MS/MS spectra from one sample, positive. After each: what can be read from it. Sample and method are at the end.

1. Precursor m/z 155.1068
155.105 999 C9H15O2+ precursor
153.128 63
151.004 81
142.057 141
141.046 66
140.987 63
139.008 60
138.103 63
137.095 686 C9H13O+
135.080 108
133.052 66
128.112 69
127.111 759 C8H15O+
123.055 72
119.085 367 C9H11+
118.070 69
117.067 63
115.043 138
113.101 63
113.057 247 C6H9O2+
112.084 153
110.102 217
109.100 852 C8H13+
109.065 178 C7H9O+
105.029 78
104.060 66
101.058 117 C5H9O2+
99.077 66
99.043 123 C5H7O2+
99.022 75
96.090 81
96.051 72
95.085 966 C7H11+
95.051 90
93.067 123
Call: Likely formula C9H14O2 ([M+H]+, ion C9H15O2+). It comes off at 3.7 min.
Ranked candidates for C9H14O2 [M+H]+: Octahydrocoumarin, trans-(-)-, O=C1CCC2CCCCC2O1 (33%); 5-pent-1-enyloxolan-2-one, CCCC=CC1CCC(=O)O1 (18%); 5-(3-methylbut-1-enyl)oxolan-2-one, CC(C)C=CC1CCC(=O)O1 (5%); 5-(2,2-dimethylcyclopropyl)oxolan-2-one, CC1(C)CC1C1CCC(=O)O1 (3%); none of these (41%)

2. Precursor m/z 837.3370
419.167 70 C22H27O8+
417.146 43 C29H21O3+
403.164 34
402.160 245
401.158 999 C22H25O7+
383.148 134 C22H23O6+
371.149 56
369.130 137 C21H21O6+
351.120 46 C21H19O5+
343.118 45
331.112 121
330.107 384
316.084 41
315.085 175 C17H15O6+
307.097 49 C19H15O4+
271.096 47 C16H15O4+
266.109 165
265.106 956 C14H17O5+
264.073 37
247.093 83 C14H15O4+
236.096 44
235.095 303 C13H15O4+
223.094 39
218.085 53
217.085 263 C13H13O3+
206.087 73
205.084 438 C12H13O3+
203.069 73 C12H11O3+
202.062 33
191.068 57
190.062 218
187.074 52 C12H11O2+
174.062 45
173.059 332 C11H9O2+
167.069 303 C9H11O3+
145.064 179 C10H9O+
Call: The ion is C44H53O16+. It comes off at 3.0 min.

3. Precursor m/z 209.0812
209.080 999 C11H13O4+ precursor
194.054 50
193.045 24
192.071 72
191.102 34
191.069 349 C11H11O3+
182.087 24
181.084 138 C10H13O3+
178.057 80
178.023 23
177.053 913 C10H9O3+
166.062 29
163.073 36
153.052 69 C8H9O3+
151.036 23
150.060 44
149.095 30
149.058 296 C9H9O2+
148.049 36
147.041 43 C9H7O2+
145.027 193 C9H5O2+
137.058 28
134.035 25
133.027 67 C8H5O2+
131.048 86 C9H7O+
123.077 22
123.044 29
122.066 21
121.063 212 C8H9O+
119.049 25
118.039 33
107.050 24
105.033 46 C7H5O+
103.053 69 C8H7+
102.046 34
91.054 42 C7H7+
Call: Likely formula C11H12O4 ([M+H]+, ion C11H13O4+). It comes off at 3.0 min.
Ranked candidates for C11H12O4 [M+H]+: Sinapaldehyde, COc1cc(C=CC=O)cc(OC)c1O (34%); Methyl ferulate, COC(=O)C=Cc1ccc(O)c(OC)c1 (4%); none of these (62%)

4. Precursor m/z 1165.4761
841.357 13
583.235 20
429.174 14
422.188 21
421.186 72
417.155 17
411.165 16
269.130 15
268.124 111
267.121 614 C14H19O5+
251.123 41
250.114 162
249.111 999 C14H17O4+
237.110 27
233.113 14
231.098 13
219.098 31
206.093 10
205.081 13
204.078 17
187.074 21
Call: The ion is C56H77O26+. It comes off at 2.7 min.
Ranked candidates for C28H38O13 [2M+H]+: Lyoniresinol 9'-glucoside, COc1cc(C2c3c(cc(OC)c(O)c3OC)CC(CO)C2COC2OC(CO)C(O)C(O)C2O)cc(OC)c1O (30%); Lyoniresinol 9-glucoside, COc1cc(C2c3c(cc(OC)c(O)c3OC)CC(COC3OC(CO)C(O)C(O)C3O)C2CO)cc(OC)c1O (12%); COc1cc(C2c3c(cc(OC)c(OC)c3O)CC(COC3OC(CO)C(O)C(O)C3O)C2CO)cc(O)c1OC (3%); none of these (55%)

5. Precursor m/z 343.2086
341.259 27
341.114 30
328.072 25
327.082 25
325.163 32
315.045 27
305.252 25
298.019 23
283.279 25
283.021 26
282.076 32
257.104 32
253.140 26
250.019 25
225.144 28
207.933 27
199.067 28
186.013 26
184.101 73
183.099 840
182.086 26
181.082 143 C8H14NaO3+
180.095 26
166.088 23
165.078 28
164.077 147
163.127 26
163.074 999
149.057 48
123.040 26
106.035 27
105.033 400 C7H5O+
Call: The ion is C16H32NaO6+. It comes off at 1.4 min.

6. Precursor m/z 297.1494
297.148 116 C19H21O3+ precursor
295.153 84
290.135 84
280.136 374
279.135 746 C19H19O2+
265.137 145
259.163 87
257.245 121
253.116 132
241.083 308 C15H13O3+
238.094 95
237.090 319 C16H13O2+
225.089 361 C15H13O2+
223.098 87
212.075 97
211.075 999 C14H11O2+
209.118 90 C12H17O3+
199.072 190 C13H11O2+
177.088 335 C11H13O2+
169.059 129
167.144 84
162.104 127
161.097 84
153.089 97 C9H13O2+
153.069 103 C12H9+
149.054 90
135.080 82 C9H11O+
133.060 90
132.053 134
131.082 95
131.048 153 C9H7O+
115.054 90 C9H7+
107.049 237 C7H7O+
105.070 153 C8H9+
105.033 179 C7H5O+
103.051 108
Call: Likely formula C19H20O3 ([M+H]+, ion C19H21O3+). It comes off at 3.4 min.
Ranked candidates for C19H20O3 [M+H]+: Acerogenin L, O=C1CCCCc2ccc(cc2)Oc2cc(ccc2O)CC1 (11%); Oc1ccc2cc1Oc1ccc(cc1)CCC(O)CCC=C2 (in silico) (5%); none of these (84%)

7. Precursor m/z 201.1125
201.111 999 C10H17O4+ precursor
197.003 18
190.072 19
183.100 86 C10H15O3+
171.060 17
165.088 18
162.060 19
159.059 18
157.120 24 C9H17O2+
156.981 16
156.137 16
155.970 16
155.104 25 C9H15O2+
155.016 17
151.068 21
147.062 46
143.996 19
137.097 50 C9H13O+
135.075 37
132.047 24
130.056 63
129.053 588 C6H9O3+
121.061 17
120.050 17
119.087 28
113.096 21
112.048 33
111.043 592 C6H7O2+
110.099 18
109.097 33
107.048 15
106.968 23
105.068 19
102.062 35
101.059 525 C5H9O2+
99.043 19
Call: The ion is C10H17O4+. It comes off at 3.4 min.

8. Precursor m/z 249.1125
249.111 999 C14H17O4+ precursor
247.096 40
234.089 49
233.083 49
232.083 34
231.097 103
222.105 37
221.111 41
216.080 46
205.084 77 C12H13O3+
204.077 44
199.073 27 C13H11O2+
191.088 39
189.089 74 C12H13O2+
188.078 35
187.074 100 C12H11O2+
175.073 37 C11H11O2+
173.060 27 C11H9O2+
171.080 38 C12H11O+
169.065 30 C12H9O+
163.079 29
161.097 35 C11H13O+
159.079 120 C11H11O+
157.062 93
155.059 30
146.076 29
145.062 34
144.056 34
143.049 36 C10H7O+
141.069 58 C11H9+
133.062 30
132.054 40
129.068 34 C10H9+
128.061 141
116.060 45
115.053 137 C9H7+
Call: The ion is C14H17O4+. It comes off at 2.8 min.
Ranked candidates for C14H16O4 [M+H]+: COc1ccc(C(C)=O)c2c1C(O)C(OC)C=C2 (9%); COc1ccc(C(C)=O)c2c1C=CC(OC)C2O (6%); COC(=O)C1(C)CCc2cc(OC)ccc2C1=O (3%); none of these (82%)

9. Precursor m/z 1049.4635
1016.061 94
778.295 88
543.211 78
529.257 97
528.242 103
527.245 329
523.203 81
505.261 81
373.224 122 C19H33O7+
365.186 91
364.183 113
363.179 385 C20H27O6+
353.165 75
346.170 360
345.917 81
345.167 999 C20H25O5+
343.097 147
328.166 128
327.387 81
327.159 626 C20H23O4+
295.132 210 C19H19O3+
272.111 85
217.091 75
211.166 179 C13H23O2+
204.109 94
203.105 182 C13H15O2+
203.031 75 C11H7O4+
194.092 97
179.075 78
164.109 75
163.075 307 C10H11O2+
146.069 88
143.048 85 C10H7O+
138.058 113
137.058 629 C8H9O2+
135.080 75 C9H11O+
Call: The ion is C52H73O22+. It comes off at 2.9 min.
Ranked candidates for C26H36O11 [2M+H]+: Secoisolariciresinol monoglucoside, COc1cc(CC(CO)C(COC2OC(CO)C(O)C(O)C2O)Cc2ccc(O)c(OC)c2)ccc1O (30%); COc1cc(CC(CO)C(CO)Cc2ccc(OC3OC(CO)C(O)C(O)C3O)c(OC)c2)ccc1O (5%); none of these (65%)

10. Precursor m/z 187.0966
187.095 136 C9H15O4+ precursor
185.075 66
177.996 78
175.054 86
171.098 51
170.060 89
169.085 404 C9H13O3+
166.055 78
165.088 89
160.051 78
157.050 86 C7H9O4+
153.092 148
153.052 66
152.076 124
151.074 836 C9H11O2+
149.099 101
142.087 89
141.089 467 C8H13O2+
133.062 78
128.960 89
127.074 155 C7H11O2+
125.111 101
125.094 167 C8H13O+
125.061 62 C7H9O2+
124.082 323
123.118 70
123.079 999 C8H11O+
111.042 82 C6H7O2+
109.064 93 C7H9O+
105.070 190 C8H9+
96.086 86
95.082 210
95.046 89
Call: Likely formula C9H14O4 ([M+H]+, ion C9H15O4+). It comes off at 2.4 min.

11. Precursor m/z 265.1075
247.131 33
247.094 40
236.097 41
235.096 89 C13H15O4+
224.098 37
223.096 106 C12H15O4+
219.097 30
218.087 54
217.085 431 C13H13O3+
206.088 113
205.085 999 C12H13O3+
204.076 30
203.068 274 C12H11O3+
202.062 28
191.065 69
190.062 395
187.075 29
185.133 33
175.036 39
174.062 123
173.058 730 C11H9O2+
160.049 33
159.081 36
157.061 26
155.058 106
147.043 71 C9H7O2+
145.064 254 C10H9O+
131.047 29
130.040 31
129.066 34
128.061 145
127.053 43 C10H7+
117.071 83
115.053 275 C9H7+
104.058 27
102.044 71
Call: The ion is C14H17O5+. It comes off at 3.6 min.

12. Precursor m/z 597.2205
579.203 113 C28H35O13+
437.172 140
436.163 300
435.162 999 C22H27O9+
417.150 985 C22H25O8+
405.144 99
399.143 143
387.144 118
347.146 110 C19H23O6+
337.100 402
327.102 99
307.145 96 C24H19+
307.090 105
297.164 99
281.100 173 C14H17O6+
279.098 110 C18H15O3+
267.121 209 C14H19O5+
265.101 99 C21H13+
263.089 286 C14H15O5+
255.159 102 C14H23O4+
250.113 99
249.109 729 C14H17O4+
233.078 421 C13H13O4+
201.051 146 C12H9O3+
187.073 209 C12H11O2+
182.049 116
181.084 107 C10H13O3+
181.047 451 C9H9O4+
173.056 113
167.069 542 C9H11O3+
153.054 96 C8H9O3+
147.083 121
145.063 154 C10H9O+
141.067 118
129.069 135 C10H9+
127.039 190 C6H7O3+
Call: Likely formula C28H36O14 ([M+H]+, ion C28H37O14+). It comes off at 2.8 min.
Ranked candidates for C28H36O14 [M+H]+: COc1cc(C2OCC3C(c4cc(OC)c(OC5OC(CO)C(O)C(O)C5O)c(OC)c4O)OCC23)cc(OC)c1O (in silico) (6%); COc1cc(C2OCC(C(=O)c3c(OC)cc(OC4OC(CO)C(O)C(O)C4O)cc3OC)C2CO)cc(OC)c1O (4%); none of these (90%)

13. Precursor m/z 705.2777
508.286 37
500.561 35
426.722 38
416.091 35
411.246 35
388.159 35
366.141 51
365.191 38
365.136 231 C22H21O5+
363.173 42 C27H23O+
360.156 52
351.209 35
345.173 42 C13H29O10+
344.103 117
343.098 408
331.194 47
328.158 44
328.129 38
327.161 128 C13H27O9+
325.091 83 C15H17O8+
271.173 39
267.168 52
221.158 37
199.152 38
199.058 187 C9H11O5+
182.052 149
181.048 999 C9H9O4+
179.068 35
167.069 47 C9H11O3+
165.086 49
159.120 43
153.056 69
137.060 95 C8H9O2+
128.061 48
121.104 42
105.069 51 C8H9+
Call: Likely formula C35H44O15 ([M+H]+, ion C35H45O15+). It comes off at 3.4 min.
Ranked candidates for C35H44O15 [M+H]+: COc1cc(CC(CO)C(CO)Cc2ccc(OC3OC(COC(=O)c4cc(OC)c(O)c(OC)c4)C(O)C(O)C3O)c(OC)c2)ccc1O (in silico) (16%); none of these (84%)

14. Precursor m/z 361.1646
359.172 67
343.173 58
342.133 55
328.216 72
325.202 104
315.120 102 C18H19O5+
313.111 76
309.204 131
285.114 78 C17H17O4+
283.092 76 C17H15O4+
261.068 55
253.083 60
241.075 55
233.152 90 C15H21O2+
227.063 99
216.055 55
189.090 189 C12H13O2+
183.136 53 C11H19O2+
181.085 136 C10H13O3+
171.099 97 C9H15O3+
167.070 125 C9H11O3+
164.078 143
163.074 999 C10H11O2+
153.086 74
152.044 53
151.076 55 C9H11O2+
148.090 74
145.100 53 C11H13+
143.104 95 C8H15O2+
133.100 53 C10H13+
115.054 92 C9H7+
109.067 92
107.086 53 C8H11+
107.050 58 C7H7O+
106.035 53
105.033 309 C7H5O+
Call: The ion is C20H25O6+. It comes off at 3.3 min.

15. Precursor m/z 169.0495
169.048 999 C8H9O4+ precursor
167.106 30
167.070 90
163.031 28
157.050 45
156.060 34
154.022 43
151.073 26
151.039 34 C8H7O3+
149.965 34
147.071 31
144.960 24
142.054 57
141.980 25
141.054 626 C7H9O3+
140.042 25
139.072 24
139.046 27
138.042 49
137.037 30
129.037 27
126.029 71
125.093 29
125.065 46
124.093 27
123.077 100
111.042 43 C6H7O2+
111.007 123 C5H3O3+
109.097 25
109.063 128
109.027 151 C6H5O2+
108.961 27
107.955 27
107.025 27
98.952 24
97.032 27
Call: The ion is C8H9O4+. It comes off at 2.0 min.
Ranked candidates for C8H8O4 [M+H]+: 2,6-Dimethoxyquinone, COC1=CC(=O)C=C(OC)C1=O (7%); (4-methoxy-6-oxocyclohexa-1,3-dien-1-yl) formate, COC1=CC=C(OC=O)C(=O)C1 (5%); (2-hydroxy-4-methoxyphenyl) formate, COc1ccc(OC=O)c(O)c1 (5%); none of these (83%)

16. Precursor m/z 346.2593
329.198 44
328.181 83
327.174 79
321.107 60
312.223 234
311.220 999 C18H31O4+
309.203 75
294.214 139
293.209 492 C18H29O3+
291.188 77
282.188 44
275.198 213 C18H27O2+
267.188 58
227.157 50
216.187 44
212.174 133
211.167 477 C13H23O2+
194.158 56
193.157 175
191.104 44
183.100 46 C10H15O3+
181.049 64
169.122 44 C10H17O2+
164.078 155
163.074 163 C10H11O2+
155.107 121 C9H15O2+
149.095 68 C10H13O+
137.095 58 C9H13O+
133.098 54
131.083 57 C10H11+
127.112 57 C8H15O+
123.078 52 C8H11O+
119.083 45
109.098 68
107.086 53 C8H11+
105.032 105 C7H5O+
Call: Likely formula C18H32O5 ([M+NH4]+, ion C18H36NO5+). It comes off at 3.8 min.

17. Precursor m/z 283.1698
281.151 48
280.116 22
267.147 26
265.147 38
265.077 22
247.176 43
247.136 21
243.045 23
235.111 24
218.197 22
217.059 22
193.123 45 C12H17O2+
190.126 42
189.125 178 C13H17O+
185.100 30
181.046 21
177.125 21
175.110 29
171.114 33
163.071 24
155.105 34
149.132 27
147.079 70 C10H11O+
134.067 28
133.063 109 C9H9O+
131.087 20
129.067 20
127.110 25
124.077 24
121.100 23
111.074 20
109.098 30
108.052 54
107.048 999 C7H7O+
105.068 37
97.077 26
Call: The ion is C19H23O2+. It comes off at 3.6 min.
Ranked candidates for C19H24O3 [M+H-H2O]+: Centrolobol, Oc1ccc(CCCCC(O)CCc2ccc(O)cc2)cc1 (10%); none of these (90%)

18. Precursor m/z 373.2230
282.119 46
211.168 258 C13H23O2+
210.155 72
209.152 891 C13H21O2+
194.165 68
193.210 46
193.156 61 C13H21O+
192.145 213
191.142 929 C13H19O+
185.113 60
166.082 44
163.145 63
150.135 61
149.131 207 C11H17+
147.114 72
144.089 46
138.099 67
137.095 333 C9H13O+
135.113 70
135.079 106 C9H11O+
134.104 72
133.100 999 C10H13+
128.045 43
122.073 108
121.100 55 C9H13+
119.084 118 C9H11+
118.070 46
117.066 102
116.057 67
115.051 63
109.101 68 C8H13+
108.083 72
107.084 230 C8H11+
106.077 44
105.070 92 C8H9+
91.053 72 C7H7+
Call: Likely formula C19H32O7 ([M+H]+, ion C19H33O7+). It comes off at 2.9 min.

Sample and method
Source: Homo sapiens
Acquired on: maXis
Study design: Skin swabs from two human subjects were collected over a grid of body sites and time points to map molecules across the skin surface. Beauty products, chemical standards, cosmetic ingredients, human cells and microbe extracts were run as references for molecular networking.
Material: skin swab
Study: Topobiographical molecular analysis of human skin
